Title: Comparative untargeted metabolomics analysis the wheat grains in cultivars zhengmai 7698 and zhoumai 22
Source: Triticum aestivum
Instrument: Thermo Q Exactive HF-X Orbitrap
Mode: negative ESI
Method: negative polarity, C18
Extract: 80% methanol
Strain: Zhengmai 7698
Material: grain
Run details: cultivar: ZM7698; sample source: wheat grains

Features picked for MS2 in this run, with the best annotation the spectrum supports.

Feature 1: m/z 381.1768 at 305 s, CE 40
M (10-30%): 113.0234 [C5H5O3-] 147.0848 161.0447 [C6H9O5-] 269.1619 279.1086
S (30-70%): 71.0126 [C3H3O2-] 101.0232 [C4H5O3-] 125.0233 [C6H5O3-] 146.0813 237.0977 351.2028
Vs (above 70% of base peak): 57.0334 [C3H5O-] 59.0126 [C2H3O2-] 99.0439 [C5H7O2-]
Interpretation: Composition C16H29O10-; not identified further.

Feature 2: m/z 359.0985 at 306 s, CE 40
W (below 10%): 96.9602 215.9898
M (10-30%): 123.0075 153.0547 [C8H9O3-] 166.9978
S (30-70%): 138.0312 [C7H6O3-•] 182.0213 [C8H6O5-•]
Vs (above 70% of base peak): 197.0449 [C9H9O5-]
Interpretation: Composition C15H19O10-; not identified further.

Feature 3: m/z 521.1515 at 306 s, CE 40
W (below 10%): 71.0132 [C3H3O2-] 89.0239 [C3H5O3-] 112.9858 113.0242 [C5H5O3-] 123.0085 166.9994 300.9721 301.0111
M (10-30%): 59.0132 [C2H3O2-] 101.0242 [C4H5O3-] 121.0296 153.0564 182.0215 [C8H6O5-•]
Vs (above 70% of base peak): 197.0450 [C9H9O5-]
Interpretation: Composition C21H29O15-; not identified further.

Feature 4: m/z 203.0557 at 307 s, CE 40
W (below 10%): 59.0126 [C2H3O2-] 71.0132 [C3H3O2-] 95.0489 [C6H7O-] 154.9919 159.0677
M (10-30%): 97.0647 [C6H9O-] 115.0752 [C6H11O2-] 116.9945 125.0231 [C6H5O3-] 182.9873
S (30-70%): 113.0232 [C5H5O3-] 203.0554 [precursor]
Vs (above 70% of base peak): 141.0547 [C7H9O3-] 185.0447 [C8H9O5-]
Interpretation: Composition C8H11O6-; not identified further.

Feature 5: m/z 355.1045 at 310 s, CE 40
W (below 10%): 89.0235 [C3H5O3-] 178.0291 293.0936 311.1047 325.0834
M (10-30%): 59.0126 [C2H3O2-] 105.0698 135.0303 149.0603 [C9H9O2-] 167.0343 217.7957
S (30-70%): 134.0363 [C8H6O2-•] 355.1057
Vs (above 70% of base peak): 193.0500 [C10H9O4-]
Interpretation: Level 3: C16H20O9 | [M-H]- | 3-[4-methoxy-2-[(2S,3R,4S,5S,6R)-3,4,5-trihydroxy-6-(hydroxymethyl)oxan-2-yl]oxyphenyl]prop-2-enoic acid or isomer | COc1ccc(C=CC(=O)O)c(OC2OC(CO)C(O)C(O)C2O)c1

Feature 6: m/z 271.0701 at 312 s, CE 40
W (below 10%): 72.0079 [C2H2NO2-] 74.0235 [C2H4NO2-] 130.0651 [C9H8N-] 142.0652 [C10H8N-]
M (10-30%): 159.0918 [C10H11N2-] 271.0700 [precursor]
S (30-70%): 116.0494 [C8H6N-] 225.0641
Vs (above 70% of base peak): 203.0820 [C11H11N2O2-]
Interpretation: Composition C12H12N2NaO4-; not identified further. Another ion of the same compound would help confirm this.

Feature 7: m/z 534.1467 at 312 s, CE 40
W (below 10%): 59.0131 [C2H3O2-] 71.0129 [C3H3O2-] 89.0240 [C3H5O3-] 101.0242 [C4H5O3-] 122.0246 [C6H4NO2-] 179.0578 534.1537
M (10-30%): 192.0296 [C9H6NO4-] 300.9827
S (30-70%): 164.0344 [C8H6NO3-]
Vs (above 70% of base peak): 149.0109
Interpretation: Composition C21H28NO15-; not identified further.

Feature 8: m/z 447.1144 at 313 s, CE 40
W (below 10%): 75.0076 [C2H3O3-] 99.0077 [C4H3O3-] 214.0869 429.1052
M (10-30%): 59.0126 [C2H3O2-] 71.0126 [C3H3O2-] 85.0283 [C4H5O2-] 113.0232 [C5H5O3-] 121.0283 [C7H5O2-] 153.0549 [C8H9O3-] 249.0616 267.0720
S (30-70%): 197.0449
Vs (above 70% of base peak): 447.1138 [precursor]
Interpretation: Precursor ion composition C18H14F3N8O3-; no structure assigned.

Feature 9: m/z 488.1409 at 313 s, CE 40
W (below 10%): 117.0547 [C5H9O3-] 261.0434 [C6H13O11-] 300.9850
M (10-30%): 118.0284 [C7H4NO-] 136.0405 220.2333
S (30-70%): 488.1403 [precursor]
Vs (above 70% of base peak): 108.0443 [C6H6NO-] 164.0343 [C8H6NO3-]
Interpretation: Likely formula C20H27NO13 ([M-H]-, ion C20H26NO13-).
Ranked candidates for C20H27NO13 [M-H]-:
O=C1Nc2ccccc2OC1OC1OC(CO)C(O)C(OC2OC(CO)C(O)C(O)C2O)C1O (in silico), p=7%
O=C1Nc2ccccc2OC1OC1OC(CO)C(OC2OC(CO)C(O)C(O)C2O)C(O)C1O (in silico), p=6%
O=C1Nc2ccccc2OC1OC1OC(COC2OC(CO)C(O)C(O)C2O)C(O)C(O)C1O (in silico), p=3%
not listed, p=84%

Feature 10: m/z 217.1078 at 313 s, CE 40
W (below 10%): 57.0334 [C3H5O-] 87.0076 [C3H3O3-] 113.0033 128.9954 133.0094 137.0961 [C9H13O-] 149.0040 152.9960 176.9962 197.0058 199.0967 [C10H15O4-] 214.0861
S (30-70%): 87.0440 [C4H7O2-]
Vs (above 70% of base peak): 217.1077 [precursor]
Interpretation: Composition C10H17O5-; not identified further.

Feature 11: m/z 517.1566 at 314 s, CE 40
W (below 10%): 59.0130 [C2H3O2-] 71.0130 [C3H3O2-] 89.0232 [C3H5O3-] 132.0218 300.9893 337.0963 [C9H21O13-]
M (10-30%): 134.0363 [C8H6O2-•]
S (30-70%): 160.0157 193.0499 [C10H9O4-] 517.1581 [precursor]
Vs (above 70% of base peak): 175.0393 [C10H7O3-]
Interpretation: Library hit: Sibiricose A5; C22H30O14; [M-H]-; C1(OC(=O)C=Cc2ccc(O)c(OC)c2)C(O)C(CO)OC1(CO)OC1OC(CO)C(O)C(O)C1O. Stereochemistry is not determined.

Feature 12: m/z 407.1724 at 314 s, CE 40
W (below 10%): 59.0130 [C2H3O2-] 74.0240 [C2H4NO2-] 142.0654 [C10H8N-] 151.0390 [C8H7O3-] 159.0934 165.0570 181.0501 293.0559 [C16H9N2O4-]
M (10-30%): 112.9846 116.0494 [C8H6N-] 217.1476 225.0644 [C13H9N2O2-] 271.0705 [C14H11N2O4-]
Vs (above 70% of base peak): 203.0820 [C11H11N2O2-]
Interpretation: Composition C22H23N4O4-; not identified further.

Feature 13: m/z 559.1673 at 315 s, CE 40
W (below 10%): 130.0661 300.9801 499.1503 517.1614
M (10-30%): 132.0218 134.0377 193.0523 217.7820 287.0344 445.1252 491.1318
S (30-70%): 160.0156 559.1643 [precursor]
Vs (above 70% of base peak): 175.0393 [C10H7O3-]
Interpretation: Likely formula C24H32O15 ([M-H]-, ion C24H31O15-).

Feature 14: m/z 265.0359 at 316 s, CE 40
M (10-30%): 136.0159 [C7H4O3-•] 149.0596 [C9H9O2-] 206.0599 265.0381
S (30-70%): 113.0234 [C5H5O3-] 151.0392 [C8H7O3-] 178.0266 [C9H6O4-•] 180.9911 191.0706 221.0849
Vs (above 70% of base peak): 134.0363 [C8H6O2-•] 176.0472 [C10H8O3-•] 193.0500 [C10H9O4-] 214.0318
Interpretation: Composition C12H9O7-; not identified further.

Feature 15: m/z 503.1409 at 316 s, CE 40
M (10-30%): 57.0338 [C3H5O-] 59.0126 [C2H3O2-] 71.0125 [C3H3O2-] 89.0232 [C3H5O3-] 101.0235 [C4H5O3-] 123.0090 138.0312 [C7H6O3-•] 166.9996 179.0549 [C6H11O6-] 193.0519 359.0979
S (30-70%): 182.0212 [C8H6O5-•] 216.1277
Vs (above 70% of base peak): 197.0450 [C9H9O5-]
Interpretation: Composition C21H27O14-; not identified further.

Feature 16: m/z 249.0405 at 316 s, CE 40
W (below 10%): 71.0127 [C3H3O2-] 118.9938
M (10-30%): 116.9946 164.9963 180.9932 190.0308 190.0530 203.0820 205.0498 [C11H9O4-] 215.9639 228.9910
S (30-70%): 112.9846 177.0549 [C10H9O3-]
Vs (above 70% of base peak): 162.0314 [C9H6O3-•]
Interpretation: Likely formula C12H10O6 ([M-H]-, ion C12H9O6-).

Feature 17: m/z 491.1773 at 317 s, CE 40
W (below 10%): 73.0283 [C3H5O2-] 143.0336 [C6H7O4-]
M (10-30%): 59.0126 [C2H3O2-] 71.0126 [C3H3O2-] 85.0284 [C4H5O2-] 101.0231 [C4H5O3-] 113.0231 [C5H5O3-] 161.0447 [C6H9O5-] 213.7876 345.1197
S (30-70%): 491.1793 [precursor]
Vs (above 70% of base peak): 153.0184 [C7H5O4-] 168.0419 [C8H8O4-•] 183.0655 [C9H11O4-]
Interpretation: Composition C21H31O13-; not identified further.

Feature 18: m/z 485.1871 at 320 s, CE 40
W (below 10%): 53.9109 179.0560 300.9916 417.1793
M (10-30%): 73.0282 [C3H5O2-] 85.0285 [C4H5O2-] 113.0233 [C5H5O3-] 119.0342 [C4H7O4-] 161.0454 217.1485
S (30-70%): 71.0126 [C3H3O2-] 89.0233 [C3H5O3-] 101.0232 [C4H5O3-]
Vs (above 70% of base peak): 59.0126 [C2H3O2-]
Interpretation: Composition C19H33O14-; not identified further.

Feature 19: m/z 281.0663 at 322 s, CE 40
W (below 10%): 137.0250
M (10-30%): 96.9591 128.9967 149.0598 [C9H9O2-] 152.9985 156.9921 176.9986 177.0189 [C9H5O4-] 178.0261 [C9H6O4-•] 192.9935 197.0057 263.1045
S (30-70%): 134.0365 [C8H6O2-•]
Vs (above 70% of base peak): 193.0500 [C10H9O4-]
Interpretation: Composition C13H13O7-; not identified further.

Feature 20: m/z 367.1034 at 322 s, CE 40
M (10-30%): 87.0077 [C3H3O3-] 93.0334 [C6H5O-] 134.0364 [C8H6O2-•] 178.9919 191.0552 [C7H11O6-] 193.0500 [C10H9O4-] 198.9979 219.0329 234.0531 249.0769 300.9979 367.1051 [precursor]
S (30-70%): 279.0870
Vs (above 70% of base peak): 173.0448 [C7H9O5-]
Interpretation: Composition C17H19O9-; not identified further.

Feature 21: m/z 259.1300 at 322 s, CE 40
W (below 10%): 102.9484 146.9395 197.1311 223.1113
M (10-30%): 59.0126 [C2H3O2-] 154.9922 174.9997 190.9949 195.0089 218.9909 238.9962 241.1201
Vs (above 70% of base peak): 128.0341 [C5H6NO3-] 130.0864 [C6H12NO2-]
Interpretation: Composition C11H19N2O5-; not identified further.

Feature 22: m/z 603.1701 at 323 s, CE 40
W (below 10%): 66.0989 147.0462 271.7553 500.4781
M (10-30%): 160.0523 [C10H8O2-•] 329.1438 [C12H25O10-] 380.0891
S (30-70%): 300.9783 [C8H6NaO11-]
Vs (above 70% of base peak): 395.1109 [C22H19O7-]
Interpretation: Likely formula C27H34O14 ([M+Na-2H]-, ion C27H32NaO14-). Another ion of the same compound would help confirm this.

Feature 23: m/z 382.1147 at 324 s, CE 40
W (below 10%): 59.0126 [C2H3O2-] 71.0127 [C3H3O2-] 115.0539 [C9H7-] 130.0650 [C9H8N-] 220.0610 237.0613
M (10-30%): 75.0076 [C2H3O3-] 87.0075 [C3H3O3-] 132.0444 [C8H6NO-] 213.2664 249.0613 [C12H11NO5-•]
S (30-70%): 202.0505
Vs (above 70% of base peak): 158.0602 [C10H8NO-] 382.1132 [precursor]
Interpretation: Likely formula C17H21NO9 ([M-H]-, ion C17H20NO9-).
Ranked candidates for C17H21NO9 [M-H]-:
O=C(O)C(Cc1c[nH]c2ccc(O)cc12)OC1OC(CO)C(O)C(O)C1O (in silico), p=9%
O=C(O)C(CC1C(=O)Nc2ccccc21)OC1OC(CO)C(O)C(O)C1O (in silico), p=3%
not listed, p=88%

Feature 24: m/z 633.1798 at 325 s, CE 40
W (below 10%): 76.9962
M (10-30%): 301.0174 [C11H9O10-] 359.1519 [C13H27O11-] 395.0823 507.9624
S (30-70%): 150.0316 [C8H6O3-•] 300.9760
Vs (above 70% of base peak): 165.0546 [C9H9O3-] 425.1220 [C23H21O8-]
Interpretation: Likely formula C28H36O15 ([M+Na-2H]-, ion C28H34NaO15-). Another ion of the same compound would help confirm this.

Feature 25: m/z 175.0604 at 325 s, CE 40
W (below 10%): 131.0703 [C6H11O3-]
M (10-30%): 118.9651 154.9924 157.0497 [C7H9O4-]
S (30-70%): 85.0647 [C5H9O-] 113.0596 [C6H9O2-]
Vs (above 70% of base peak): 115.0389 [C5H7O3-] 146.9602 175.0604 [precursor]
Interpretation: Composition C7H11O5-; not identified further.

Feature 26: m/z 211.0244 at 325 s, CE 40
W (below 10%): 116.9945 146.9864 170.9870 171.0054 190.9937 196.0008
M (10-30%): 123.0440 [C7H7O2-] 167.0341 [C8H7O4-]
S (30-70%): 108.0205 [C6H4O2-•]
Vs (above 70% of base peak): 152.0106 [C7H4O4-•] 211.0238 [precursor]
Interpretation: Composition C9H7O6-; not identified further.

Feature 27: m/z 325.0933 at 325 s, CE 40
M (10-30%): 61.0172 91.0282 101.0233 [C4H5O3-] 113.0243 [C5H5O3-] 119.0340 [C4H7O4-] 160.0153 175.0388 [C10H7O3-] 301.0034
S (30-70%): 71.0127 [C3H3O2-] 89.0232 [C3H5O3-] 134.0362 [C8H6O2-•] 193.0498 [C10H9O4-] 265.0722
Vs (above 70% of base peak): 59.0126 [C2H3O2-]
Interpretation: Composition C15H17O8-; not identified further. Possibly formed in the source.

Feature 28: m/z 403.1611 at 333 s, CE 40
M (10-30%): 73.0289 [C3H5O2-] 113.0245 [C5H5O3-] 119.0354 239.1303 240.1369 300.9951
S (30-70%): 71.0126 [C3H3O2-] 89.0243 [C3H5O3-] 101.0243 [C4H5O3-] 137.0980 179.1073 [C11H15O2-] 357.1614
Vs (above 70% of base peak): 59.0127 [C2H3O2-] 223.0968 [C12H15O4-]
Interpretation: Composition C18H27O10-; not identified further.

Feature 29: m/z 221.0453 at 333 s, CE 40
W (below 10%): 104.9946 134.0362 152.9954 180.9908 192.9894 200.9966 206.0218 215.0876
M (10-30%): 154.9917 177.0550 [C10H9O3-]
S (30-70%): 221.0448 [precursor]
Vs (above 70% of base peak): 162.0314 [C9H6O3-•]
Interpretation: Likely formula C11H10O5 ([M-H]-, ion C11H9O5-).

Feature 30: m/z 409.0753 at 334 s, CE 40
W (below 10%): 137.0976 379.0859
M (10-30%): 59.0127 [C2H3O2-] 71.0126 [C3H3O2-] 73.0283 [C3H5O2-] 85.0283 [C4H5O2-] 87.0443 [C4H7O2-] 193.0504 217.1443 347.2448
S (30-70%): 93.0334 [C6H5O-] 249.0618
Vs (above 70% of base peak): 137.0234 [C7H5O3-] 409.0772
Interpretation: Composition C16H18NaO11-; not identified further. Another ion of the same compound would help confirm this.

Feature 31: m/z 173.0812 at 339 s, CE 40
W (below 10%): 83.0490 [C5H7O-] 104.9945 129.0909 [C7H13O2-]
M (10-30%): 132.9896 152.9957
Vs (above 70% of base peak): 111.0803 [C7H11O-] 173.0811 [precursor]
Interpretation: Likely formula C8H14O4 ([M-H]-, ion C8H13O4-).
Ranked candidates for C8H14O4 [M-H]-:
Suberic acid, O=C(O)CCCCCCC(=O)O, p=43%
not listed, p=57%

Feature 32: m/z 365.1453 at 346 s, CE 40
W (below 10%): 71.0127 [C3H3O2-] 99.0076 [C4H3O3-] 173.0010 200.9966 241.0117 261.0208
M (10-30%): 59.0126 [C2H3O2-] 75.0076 [C2H3O3-] 85.0283 [C4H5O2-] 113.0232 [C5H5O3-] 221.0026 249.0612
Vs (above 70% of base peak): 115.0753 [C6H11O2-] 365.1431 [precursor]
Interpretation: Composition C15H25O10-; not identified further.

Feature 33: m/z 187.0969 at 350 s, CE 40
W (below 10%): 97.0648 [C6H9O-] 123.0806 [C8H11O-] 166.9920 169.0862 [C9H13O3-]
M (10-30%): 116.9946
Vs (above 70% of base peak): 125.0961 [C8H13O-] 187.0970 [precursor]
Interpretation: Best structure, with high confidence: Azelaic acid, O=C(O)CCCCCCCC(=O)O (C9H16O4, [M-H]-).
Ranked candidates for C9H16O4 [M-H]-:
Azelaic acid, O=C(O)CCCCCCCC(=O)O, p=90%
not listed, p=10%
